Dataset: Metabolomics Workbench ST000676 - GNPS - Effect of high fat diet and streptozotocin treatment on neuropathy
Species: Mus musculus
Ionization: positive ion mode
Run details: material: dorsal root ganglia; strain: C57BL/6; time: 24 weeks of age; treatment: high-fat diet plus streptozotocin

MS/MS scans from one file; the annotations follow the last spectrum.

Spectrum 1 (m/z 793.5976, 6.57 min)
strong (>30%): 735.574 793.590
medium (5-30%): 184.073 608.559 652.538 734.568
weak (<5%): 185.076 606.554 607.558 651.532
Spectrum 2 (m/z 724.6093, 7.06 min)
strong (>30%): 724.607 [precursor]
medium (5-30%): 264.268 [C18H34N+] 544.540 681.484
weak (<5%): 164.005 184.075 [C12H10NO+] 250.251 [C17H32N+] 252.267 [C17H34N+] 278.280 282.273 282.283 298.310 [C19H40NO+] 361.272 [C23H37O3+] 364.260 [C22H36O4+•] 532.536 546.558 [C37H72NO+ loss of C6H10O6] 561.517 562.557 [C37H72NO2+ loss of C6H10O5] 583.502
Spectrum 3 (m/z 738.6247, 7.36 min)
strong (>30%): 738.625 [precursor]
medium (5-30%): 264.269 [C18H34N+] 558.561 [C38H72NO+ loss of C6H12O6] 576.571 [C38H74NO2+ loss of C6H10O5]
weak (<5%): 252.268 [C17H34N+] 282.278 [C18H36NO+] 312.326 546.562 [C37H72NO+ loss of C7H12O6] 560.576 [C38H74NO+ loss of C6H10O6] 736.263
Spectrum 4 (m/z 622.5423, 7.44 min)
strong (>30%): 325.274 [C20H37O3+] 337.275 [C21H37O3+] 587.505 [C38H67O4+ loss of H2O + NH3] 604.584 622.548
medium (5-30%): 251.236 [C17H31O+] 263.267 264.270 [C18H34N+] 323.261 [C23H33N+•] 339.299 587.563 604.608 605.485 605.525
weak (<5%): 262.241 327.284 339.279
Spectrum 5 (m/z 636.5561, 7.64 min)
strong (>30%): 337.275 339.291 601.521 [C39H69O4+ loss of H2O + NH3] 619.531 [C39H71O5+ loss of NH3] 636.557 [precursor]
weak (<5%): 263.238 [C18H31O+]
Spectrum 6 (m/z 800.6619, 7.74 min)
strong (>30%): 602.587 [C40H76NO2+ loss of C6H14O7] 620.597 [C40H78NO3+ loss of C6H12O6] 782.650 [C46H88NO8+ loss of H2O]
medium (5-30%): 252.269 [C17H34N+] 264.268 [C18H34N+] 590.588 [C39H76NO2+] 604.602 [C40H78NO2+ loss of C6H12O7] 638.609 [C40H80NO4+ loss of C6H10O5] 800.661 [precursor]
weak (<5%): 282.279 356.352 [C22H46NO2+]
Spectrum 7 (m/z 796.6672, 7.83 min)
strong (>30%): 616.602 [C41H78NO2+ loss of C6H12O6] 778.655 [C47H88NO7+ loss of H2O] 796.677
medium (5-30%): 262.252 [C18H32N+] 598.591 [C41H76NO+ loss of C6H14O7]
weak (<5%): 264.268 265.271 266.278 280.261 634.617 655.568
Spectrum 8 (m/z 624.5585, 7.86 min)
strong (>30%): 327.290 [C20H39O3+] 337.275 [C24H35N+•] 589.519 [C38H69O4+ loss of H2O + NH3] 606.610 624.560 [precursor]
medium (5-30%): 264.266 265.273 266.272 325.271 339.292 588.607
weak (<5%): 263.245 283.281 605.589 605.613
Spectrum 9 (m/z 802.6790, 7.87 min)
strong (>30%): 622.613 [C40H80NO3+ loss of C6H12O6] 640.624 [C40H82NO4+ loss of C6H10O5] 802.677 [precursor]
medium (5-30%): 604.601 [C40H78NO2+ loss of C6H14O7]
weak (<5%): 284.294 784.662 [C46H90NO8+ loss of H2O]
Spectrum 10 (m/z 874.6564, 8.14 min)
strong (>30%): 689.644 [C45H85O4+ loss of C3H8NO6P] 874.656 [precursor]
medium (5-30%): 816.670
Spectrum 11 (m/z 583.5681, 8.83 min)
strong (>30%): 313.274 [C19H37O3+] 565.553 [C37H73O3+ loss of H2O] 583.570 [precursor]
medium (5-30%): 341.309
weak (<5%): 257.243
Spectrum 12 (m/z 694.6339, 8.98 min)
strong (>30%): 579.537 659.597 [C43H79O4+ loss of H2O + NH3] 694.633 [precursor]
medium (5-30%): 337.275 [C21H37O3+] 339.293 [C24H37N+•] 341.304 [C21H41O3+] 395.352 [C25H47O3+] 397.368 [C25H49O3+] 677.611 [C43H81O5+ loss of NH3]
weak (<5%): 393.337 [C25H45O3+] 423.386
Spectrum 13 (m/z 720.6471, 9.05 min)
strong (>30%): 605.554 [C42H71NO+•] 685.610 [C45H81O4+ loss of H2O + NH3] 703.624 [C45H83O5+ loss of NH3] 720.649 [precursor]
medium (5-30%): 184.073 337.273 [C21H37O3+] 339.290 [C21H39O3+] 341.307 [C24H39N+•] 345.314 [C24H41O+] 419.353 [C27H47O3+] 421.370 423.386 579.517 579.541
weak (<5%): 401.347
Spectrum 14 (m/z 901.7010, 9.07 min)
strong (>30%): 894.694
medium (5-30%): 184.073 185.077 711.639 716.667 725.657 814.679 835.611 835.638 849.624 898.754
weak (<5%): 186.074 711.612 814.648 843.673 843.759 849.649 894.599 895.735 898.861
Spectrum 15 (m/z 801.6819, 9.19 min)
strong (>30%): 801.678 [precursor]
medium (5-30%): 184.073 [C5H15NO4P+] 621.595 783.651
weak (<5%): 139.125 339.294 340.299 [C24H38N+] 365.358 365.377 [C25H49O+] 395.352 [C25H47O3+] 523.570 523.611 603.580 603.620 [C40H79N2O+ loss of C6H15O5P] 616.522 620.613 [C44H78N+ loss of C2H16NO6P] 660.592 681.618 686.613 741.613 [C44H86O6P+ loss of C2H8N2] 741.650 [C45H90O5P+ loss of CH4N2O] 783.596
Spectrum 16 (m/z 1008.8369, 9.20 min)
strong (>30%): 990.835 [C60H112NO9+ loss of H2O] 1008.842 [precursor]
medium (5-30%): 546.523 564.533 [C36H70NO3+]
weak (<5%): 264.269 [C18H34N+] 950.756
Spectrum 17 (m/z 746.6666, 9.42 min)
strong (>30%): 184.073 425.400 [C27H53O3+] 605.550 [C39H73O4+ loss of C8H15NO]
medium (5-30%): 269.227 [C20H29+] 287.233 361.270 631.564 [C41H75O4+ loss of C6H13NO] 711.627 [C47H83O4+ loss of H2O + NH3] 729.653
weak (<5%): 310.317 339.290 355.408 687.679 711.651 729.622
Spectrum 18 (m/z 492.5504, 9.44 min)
strong (>30%): 492.550 [precursor]
medium (5-30%): 102.128 [C6H16N+]
weak (<5%): 391.275 475.298 480.549
Spectrum 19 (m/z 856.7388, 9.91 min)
strong (>30%): 856.740 [precursor]
medium (5-30%): 559.472 [C36H63O4+] 561.488 [C36H65O4+] 599.500 [C39H67O4+] 839.711 [C54H95O6+ loss of NH3]
weak (<5%): 337.265 339.284 420.419 [C28H54NO+] 557.452 571.475 573.492 575.505 [C37H67O4+] 578.661 [C40H84N+] 583.477 585.484 [C38H65O4+] 587.490 587.516 589.516 [C38H69O4+] 597.486 [C39H65O4+] 601.518 [C39H69O4+] 791.567 849.701
Spectrum 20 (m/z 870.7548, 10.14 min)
strong (>30%): 870.754 [precursor]
medium (5-30%): 549.490 571.473 [C37H63O4+] 573.488 [C37H65O4+] 575.504 [C37H67O4+] 597.490 [C39H65O4+] 599.504 [C39H67O4+] 603.537 [C39H71O4+] 853.732 [C55H97O6+ loss of NH3]
weak (<5%): 184.074 203.180 [C15H23+] 269.226 [C20H29+] 287.237 [C20H31O+] 311.258 [C19H35O3+] 313.275 339.290 [C21H39O3+] 523.472 [C33H63O4+] 551.506 [C38H65NO+•] 569.458 [C37H61O4+] 601.520 [C39H69O4+] 625.519 [C41H69O4+] 835.721 [C55H95O5+ loss of H2O + NH3]
Spectrum 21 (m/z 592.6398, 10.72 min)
strong (>30%): 575.614 [C40H79O+ loss of NH3]
medium (5-30%): 282.315 [C19H40N+] 575.359
weak (<5%): 298.313 557.598 [C40H77+ loss of H2O + NH3] 574.543
Spectrum 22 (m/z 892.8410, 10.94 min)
strong (>30%): 892.830 [precursor]
medium (5-30%): 577.520 [C37H69O4+] 591.534 [C38H71O4+] 593.549 [C38H73O4+] 605.546 [C39H73O4+] 619.565 [C40H75O4+]
weak (<5%): 323.096 575.380 579.535 [C37H71O4+] 621.582 [C40H77O4+] 633.582 827.660 845.672 857.705 875.710

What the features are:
1 (793.5976): Not annotated.
2 (724.6093): Composition C43H82NO7+; not identified further. Likely class: Sphingolipids.
3 (738.6247): Composition C44H84NO7+; not identified further.
4 (622.5423): Lipid: DG 17:1_18:2 (C38H68O5, [M+NH4]+).
5 (636.5561): Composition C39H74NO5+; not identified further.
6 (800.6619): Composition C46H90NO9+; not identified further. Likely class: Fatty Acyls.
7 (796.6672): Level 3: related to HexCer 42:2;O2, with -CH2 (-14.0157 Da). 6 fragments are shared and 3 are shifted. Ion C47H90NO8+, neutral C47H89NO8. Suggests one CH2 fewer (demethylated form or lower homolog). The formula is firmer than the structure.
8 (624.5585): The ion is best explained as C38H74NO5+.
9 (802.6790): Composition C46H92NO9+; not identified further.
10 (874.6564): Composition C48H93NO10P+; not identified further.
11 (583.5681): Composition C37H75O4+; not identified further. Likely class: Glycerolipids.
12 (694.6339): Composition C43H84NO5+; not identified further. Likely class: Glycerolipids.
13 (720.6471): Composition C45H86NO5+; not identified further. Likely class: Glycerolipids.
14 (901.7010): Unassigned.
15 (801.6819): SM 41:1;O2, C46H93N2O6P, [M+H]+; sphingomyelin by its class-specific fragments.
16 (1008.8369): C60H114NO10+; most likely C60H113NO10 as [M+H]+. No structure assigned.
Candidates for C60H113NO10 [M+H]+, with the chance of each: CCCCCCC=CCCCCCCCCCC(=O)OC1C(OCC(NC(=O)C(O)CCCCCCCCCCCCCCCC)C(O)C=CCCCCCCCCCCCCC)OC(CO)C(O)C1O, p=0.50; not listed, p=0.50
17 (746.6666): [M+NH4]+ of DG 20:4_24:0, C47H84O5 (rule-based lipid annotation).
18 (492.5504): Composition C34H70N+; not identified further. Likely class: Organonitrogen compounds.
19 (856.7388): Composition C54H98NO6+; not identified further.
20 (870.7548): Composition C55H100NO6+; not identified further.
21 (592.6398): Composition C40H82NO+; not identified further.
22 (892.8410): C56H110NO6+; most likely C56H106O6 as [M+NH4]+. No structure assigned. Likely class: Glycerolipids.
